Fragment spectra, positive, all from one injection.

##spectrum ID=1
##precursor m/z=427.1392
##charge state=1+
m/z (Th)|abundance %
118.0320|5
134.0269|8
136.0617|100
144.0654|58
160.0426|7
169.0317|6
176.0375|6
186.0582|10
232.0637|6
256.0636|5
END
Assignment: Fragment formulas: 186.0582 C8H12NO2S+, 144.0654 C6H10NO3+, 136.0617 C5H6N5+, 134.0269 C4H8NO2S+. Ion C16H23N6O6S+, likely [M+H]+ of C16H22N6O6S; structure open. Class: 5'-deoxyribonucleosides. Estimated probability 0.94. RT = 42 s.
Possible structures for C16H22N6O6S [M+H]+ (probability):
  21% CC(=O)NC(CCSCC1OC(n2cnc3c(N)ncnc32)C(O)C1O)C(=O)O (in silico)
  79% none of these

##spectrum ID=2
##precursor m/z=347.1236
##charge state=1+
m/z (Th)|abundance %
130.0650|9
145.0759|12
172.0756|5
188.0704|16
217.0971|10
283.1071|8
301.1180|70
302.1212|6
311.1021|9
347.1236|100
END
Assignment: Peaks explained: 301.1180 C16H17N2O4+, 188.0704 C11H10NO2+. Ion C17H19N2O6+, likely [M+H]+ of C17H18N2O6; structure open. Estimated probability 0.90. RT = 107 s

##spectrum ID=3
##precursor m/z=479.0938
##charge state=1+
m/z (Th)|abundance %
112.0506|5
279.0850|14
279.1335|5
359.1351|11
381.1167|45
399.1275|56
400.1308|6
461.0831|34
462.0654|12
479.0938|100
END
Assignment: Fragment formulas: 462.0654 C17H18N3NaO9P+, 461.0831 C17H19N4NaO8P+, 399.1275 C17H20N4NaO6+, 381.1167 C17H18N4NaO5+. Ion C17H21N4NaO9P+, likely [M+Na]+ of C17H21N4O9P; structure open. Class: Pteridines and derivatives. Estimated probability 0.97. RT = 120 s.
Possible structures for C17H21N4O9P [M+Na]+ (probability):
  21% flavin mononucleotide, Cc1cc2nc3c(O)nc(=O)nc-3n(CC(O)C(O)C(O)COP(=O)(O)O)c2cc1C
  3% Cc1ccc2c(nc3c(=O)[nH]c(=O)nc-3n2CC(O)C(O)C(O)COP(=O)(O)O)c1C
  76% none of these

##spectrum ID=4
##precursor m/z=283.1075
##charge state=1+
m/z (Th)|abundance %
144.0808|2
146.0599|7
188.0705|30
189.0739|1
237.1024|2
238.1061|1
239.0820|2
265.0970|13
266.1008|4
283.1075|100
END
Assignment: Assigned ions: 265.0970 C16H13N2O2+, 188.0705 C11H10NO2+, 146.0599 C9H8NO+, 144.0808 C10H10N+. Ion C16H15N2O3+, likely [M+H]+ of C16H14N2O3; structure open. Estimated probability 0.85. RT = 127 s

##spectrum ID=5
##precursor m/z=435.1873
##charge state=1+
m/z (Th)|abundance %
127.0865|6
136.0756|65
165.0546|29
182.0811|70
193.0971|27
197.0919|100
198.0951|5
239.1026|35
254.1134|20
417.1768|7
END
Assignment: Peaks explained: 197.0919 C9H13N2O3+, 182.0811 C9H12NO3+, 136.0756 C8H10NO+. Ion C20H27N4O7+, likely [M+H]+ of C20H26N4O7; structure open. Estimated probability 0.99. RT = 128 s

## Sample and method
Source: Streptomyces sp.
Mass spectrometer: Q Exactive
Preparation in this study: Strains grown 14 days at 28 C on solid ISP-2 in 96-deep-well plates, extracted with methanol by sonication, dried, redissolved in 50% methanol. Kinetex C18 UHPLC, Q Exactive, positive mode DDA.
This injection: material: culture extract; method: C18 reversed phase, positive mode DDA, Q Exactive; time: 14 days; medium: ISP-2 agar; extract: methanol
Project: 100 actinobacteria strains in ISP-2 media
